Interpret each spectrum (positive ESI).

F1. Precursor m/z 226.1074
226.107|100 precursor
164.071|89 C9H10NO2+ loss of C2H6O2
208.097|65 C11H14NO3+ loss of H2O
152.071|8 C8H10NO2+ loss of C3H6O2
172.005|8
190.084|7
148.990|7
210.759|7
197.137|6
107.049|6 C7H7O+
ID: Ion C11H16NO4+, likely [M+H]+ of C11H15NO4; structure open. Elutes at 0.7 min.

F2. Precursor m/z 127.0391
127.039|100 precursor
109.029|62 C6H5O2+ loss of H2O
81.034|32 C5H5O+ loss of CH2O2
53.039|6 C4H5+ loss of C2H2O3
71.050|3 C4H7O+ loss of C2O2
55.019|3 C3H3O+ loss of C3H4O2
99.045|2
ID: The ion is C6H7O3+. Elutes at 0.7 min.

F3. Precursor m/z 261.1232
136.076|100 C8H10NO+ tyrosine immonium
70.066|89 C4H8N+ pyrrolinium (proline/pyrrolidine immonium)
197.129|61
261.123|47 precursor
107.049|33 C7H7O+ hydroxybenzyl
98.060|23 C5H8NO+
155.081|17 C7H11N2O2+
169.133|10
154.074|9
233.128|7 C13H17N2O2+ loss of CO
141.102|6
147.044|5 C9H7O2+
243.112|5
113.071|4 C5H9N2O+
119.049|4 C8H7O+
188.107|3 C12H14NO+ loss of C2H3NO2
ID: [M+H]+ of cyclo(tyrosyl-prolyl) (C14H16N2O3); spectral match. O=C1C(Cc2ccc(O)cc2)N=C(O)C2CCCN12. Class: Organic acids and derivatives > Carboxylic acids and derivatives. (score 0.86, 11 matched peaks). Elutes at 0.7 min.

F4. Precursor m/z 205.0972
120.081|100 C8H10N+ loss of C3H3NO2
132.081|21 C9H10N+ loss of C2H3NO2
205.098|21 precursor
177.102|16 C10H13N2O+ loss of CO
131.049|12 C9H7O+ loss of C2H6N2O
91.055|10 C7H7+
114.042|10
148.076|6 C9H10NO+ loss of C2H3NO
160.076|5 C10H10NO+ loss of CH3NO
103.055|4 C8H7+
ID: The ion is C11H13N2O2+. Likely class: Carboxylic acids and derivatives. Elutes at 0.7 min.

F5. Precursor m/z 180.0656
108.045|100 C6H6NO+ loss of C3H4O2
180.065|60 precursor
134.060|51 C8H8NO+ loss of CH2O2
152.071|49 C8H10NO2+ loss of CO
121.065|34 C8H9O+ loss of CHNO2
106.066|27 C7H8N+ loss of C2H2O3
136.076|12 C8H10NO+ loss of CO2
80.050|11 C5H6N+
162.055|8 C9H8NO2+ loss of H2O
137.987|7
79.055|7 C6H7+
162.091|5
174.984|5
114.971|5
122.060|4 C7H8NO+ loss of C2H2O2
124.039|3
93.070|3
124.075|3
ID: The ion is C9H10NO3+. Elutes at 0.7 min.
Chance of each structure: 2-[2-formyl-5-(hydroxymethyl)pyrrol-1-yl]propanoic acid, CC(C(=O)O)n1c(C=O)ccc1CO as [M+H-H2O]+ (in silico) 0.15; CC1C(=O)OCc2ccc(C=O)n21 as [M+H]+ 0.12; other 0.73

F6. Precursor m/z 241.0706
223.060|100 C11H11O5+ loss of H2O
163.039|39 C9H7O3+ loss of C2H6O3
197.045|32 C9H9O5+ loss of C2H4O
193.049|26 C10H9O4+ loss of CH4O2
205.050|24 C11H9O4+ loss of 2 H2O
179.070|22 C10H11O3+ loss of CH2O3
177.055|21 C10H9O3+ loss of CH2O2 + H2O
241.070|20 precursor
107.049|19 C7H7O+
195.065|16 C10H11O4+ loss of CH2O2
153.055|15 C8H9O3+ loss of C3H4O3
127.039|15 C6H7O3+
149.060|14 C9H9O2+ loss of C2H4O4
167.070|13 C9H11O3+ loss of C2H2O3
135.044|12 C8H7O2+
181.049|10 C9H9O4+ loss of C2H4O2
70.066|10
97.065|9 C6H9O+
ID: Level 4: C11H12O6 | [M+H]+. Elutes at 0.7 min.

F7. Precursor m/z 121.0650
121.065|100 precursor
103.055|56 C8H7+ loss of H2O
93.070|51 C7H9+ loss of CO
91.055|45 C7H7+ loss of CH2O
95.050|23 C6H7O+ loss of C2H2
53.039|9 C4H5+ loss of C4H4O
105.045|8
115.970|6
65.039|4 C5H5+ loss of C3H4O
55.018|4 C3H3O+ loss of C5H6
77.039|3 C6H5+ loss of C2H4O
111.044|2
92.960|2
ID: The ion is C8H9O+. Elutes at 0.7 min.

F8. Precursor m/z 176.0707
176.070|100 precursor
148.076|22 C9H10NO+ loss of CO
130.065|10 C9H8N+ loss of CH2O2
120.081|5 C8H10N+ loss of C2O2
148.040|4 C8H6NO2+ loss of C2H4
158.059|4
95.060|3
104.070|3
76.044|3
ID: The ion is C10H10NO2+. Elutes at 0.7 min.

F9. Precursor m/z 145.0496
99.044|100 C5H7O2+ loss of CH2O2
71.050|42 C4H7O+ loss of C2H2O3
127.039|18 C6H7O3+ loss of H2O
145.050|12 precursor
81.034|11 C5H5O+ loss of CH2O2 + H2O
53.039|8 C4H5+ loss of C2H4O4
57.034|6 C3H5O+ loss of C3H4O3
55.019|5 C3H3O+ loss of C3H6O3
85.029|3
ID: The ion is C6H9O4+. May be an in-source fragment. Elutes at 0.7 min.

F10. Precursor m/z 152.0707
152.071|100 precursor
106.065|26 C7H8N+ loss of CH2O2
134.060|24 C8H8NO+ loss of H2O
108.045|17 C6H6NO+ loss of C2H4O
128.986|14
79.055|5 C6H7+ loss of C2H3NO2
124.076|4 C7H10NO+ loss of CO
110.060|4 C6H8NO+ loss of C2H2O
96.081|3 C6H10N+ loss of C2O2
80.050|2 C5H6N+ loss of C3H4O2
114.971|2
72.947|2
107.049|1 C7H7O+ loss of CH3NO
ID: The ion is C8H10NO2+. May be an in-source fragment. Elutes at 0.7 min.

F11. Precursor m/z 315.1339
283.108|100 C16H15N2O3+ loss of CH4O
211.087|20 C13H11N2O+
239.082|18 C14H11N2O2+ loss of C3H8O2
185.071|12 C11H9N2O+
247.087|12 C16H11N2O+ loss of CH8O3
235.087|8 C15H11N2O+ loss of C2H8O3
265.098|6 C16H13N2O2+ loss of CH6O2
213.066|6 C12H9N2O2+
74.097|4 C4H12N+
ID: Ion C17H19N2O4+, likely [M+H]+ of C17H18N2O4; structure open. Likely class: Harmala alkaloids. Elutes at 0.8 min.
Chance of each structure for C17H18N2O4 [M+H]+: COC(CC(=O)c1nccc2c1[nH]c1ccccc12)C(O)CO (in silico) 0.18; other 0.82

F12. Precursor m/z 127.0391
109.029|100 C6H5O2+ loss of H2O
127.039|83 precursor
81.034|51 C5H5O+ loss of CH2O2
53.039|12 C4H5+ loss of C2H2O3
71.050|5 C4H7O+ loss of C2O2
99.045|5 C5H7O2+ loss of CO
55.019|4
ID: The ion is C6H7O3+. Elutes at 0.8 min.

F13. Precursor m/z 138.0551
138.055|100 precursor
120.045|69 C7H6NO+ loss of H2O
110.060|22 C6H8NO+ loss of CO
96.045|9 C5H6NO+ loss of C2H2O
92.050|5 C6H6N+ loss of CH2O2
114.971|5
121.065|4
121.089|3
82.066|3
ID: The ion is C7H8NO2+. Elutes at 0.8 min.

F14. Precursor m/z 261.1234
197.128|100
136.076|76 C8H10NO+
70.066|73 C4H8N+
261.123|41 precursor
107.049|27 C7H7O+
98.060|15
169.133|14
155.082|13 C7H11N2O2+
141.102|9 C7H13N2O+
154.074|7
233.129|6
113.071|4
113.107|4
147.044|3
101.071|3
ID: [M+H]+ of C14H16N2O3. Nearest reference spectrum cyclo(tyrosyl-prolyl), O=C1C(Cc2ccc(O)cc2)N=C(O)C2CCCN12; the fit is partial, so an isomer is as likely. Belongs to Organic acids and derivatives / Carboxylic acids and derivatives. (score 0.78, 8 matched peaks). Elutes at 0.8 min.

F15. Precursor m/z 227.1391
86.097|100 C5H12N+
227.139|43 precursor
114.055|18 C5H8NO2+
114.092|12 C6H12NO+
86.060|12 C4H8NO+
181.133|11 C10H17N2O+ loss of CH2O2
165.073|8
209.100|6
209.128|6 C11H17N2O2+ loss of H2O
154.122|5 C9H16NO+ loss of C2H3NO2
125.071|5 C6H9N2O+
98.061|4
164.071|4
223.280|3
ID: Ion C11H19N2O3+, likely [M+H]+ of C11H18N2O3; structure open. Likely class: Carboxylic acids and derivatives. Elutes at 0.8 min.
Chance of each structure for C11H18N2O3 [M+H]+: cyclo(L-Leu-L-4-Hyp), CC(C)CC1NC(=O)C2CC(O)CN2C1=O 0.15; CC(C)CC1NC(=O)C2C(O)CCN2C1=O 0.11; CCC(C)C1NC(=O)C2CC(O)CN2C1=O 0.06; CCC(C)C1NC(=O)C2C(O)CCN2C1=O 0.04; CC(C)CC1N=C(O)C2CCC(O)N2C1=O 0.03; other 0.61

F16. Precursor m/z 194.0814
194.080|100 precursor
176.071|68 C10H10NO2+ loss of H2O
148.076|50 C9H10NO+ loss of CH2O2
135.044|24 C8H7O2+ loss of C2H5NO
138.055|19 C7H8NO2+ loss of C3H4O
149.060|18 C9H9O2+ loss of CH3NO
152.071|16 C8H10NO2+ loss of C2H2O
133.053|12 C8H7NO+•
128.986|11
166.086|10 C9H12NO2+ loss of CO
176.107|10
134.060|10 C8H8NO+ loss of C2H4O2
176.054|9
75.923|6
132.839|6
106.065|6 C7H8N+ loss of C3H4O3
ID: The ion is C10H12NO3+. Elutes at 0.8 min.

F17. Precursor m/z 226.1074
164.071|100 C9H10NO2+ loss of C2H6O2
226.107|73 precursor
208.097|57 C11H14NO3+ loss of H2O
178.086|8 C10H12NO2+ loss of CH4O2
190.086|6 C11H12NO2+ loss of 2 H2O
136.076|4 C8H10NO+ loss of C3H6O3
110.060|4 C6H8NO+
107.050|4
180.065|3
166.085|3
ID: Ion C11H16NO4+, likely [M+H]+ of C11H15NO4; structure open. Elutes at 0.8 min.

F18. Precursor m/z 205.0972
120.081|100 C8H10N+ loss of C3H3NO2
205.098|21 precursor
132.081|19 C9H10N+ loss of C2H3NO2
177.103|15 C10H13N2O+ loss of CO
131.049|13 C9H7O+ loss of C2H6N2O
91.054|10 C7H7+
114.042|8
148.076|5 C9H10NO+ loss of C2H3NO
103.055|5 C8H7+
160.076|5 C10H10NO+ loss of CH3NO
199.978|3
ID: The ion is C11H13N2O2+. Likely class: Carboxylic acids and derivatives. Elutes at 0.8 min.

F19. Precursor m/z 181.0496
181.050|100 precursor
135.044|30 C8H7O2+ loss of CH2O2
122.068|27
153.055|22 C8H9O3+ loss of CO
79.055|20 C6H7+
151.039|20 C8H7O3+ loss of CH2O
87.008|15 C3H3O3+ loss of C6H6O
107.050|14 C7H7O+ loss of C2H2O3
121.065|12
166.026|8 C8H6O4+•
163.039|8 C9H7O3+ loss of H2O
109.048|7
97.065|6 C6H9O+ loss of C3O3
93.034|6 C6H5O+ loss of C3H4O3
115.970|6
153.139|5
153.074|5
135.063|5
ID: The ion is C9H9O4+. Elutes at 0.8 min.

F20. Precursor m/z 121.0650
121.065|100 precursor
103.055|59 C8H7+ loss of H2O
93.070|59 C7H9+ loss of CO
91.055|46 C7H7+ loss of CH2O
95.050|29 C6H7O+ loss of C2H2
105.045|13
115.970|9
65.039|8 C5H5+ loss of C3H4O
53.039|7 C4H5+ loss of C4H4O
111.044|5
79.055|3 C6H7+ loss of C2H2O
79.949|3
ID: The ion is C8H9O+. Elutes at 0.8 min.

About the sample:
Listed for the study as a whole: Botrytis cinerea, Bacillus subtilis
Instrument: Q Exactive HF
Sample: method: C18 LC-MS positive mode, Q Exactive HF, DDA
Title: Botrytis-Bacillus - Interaction
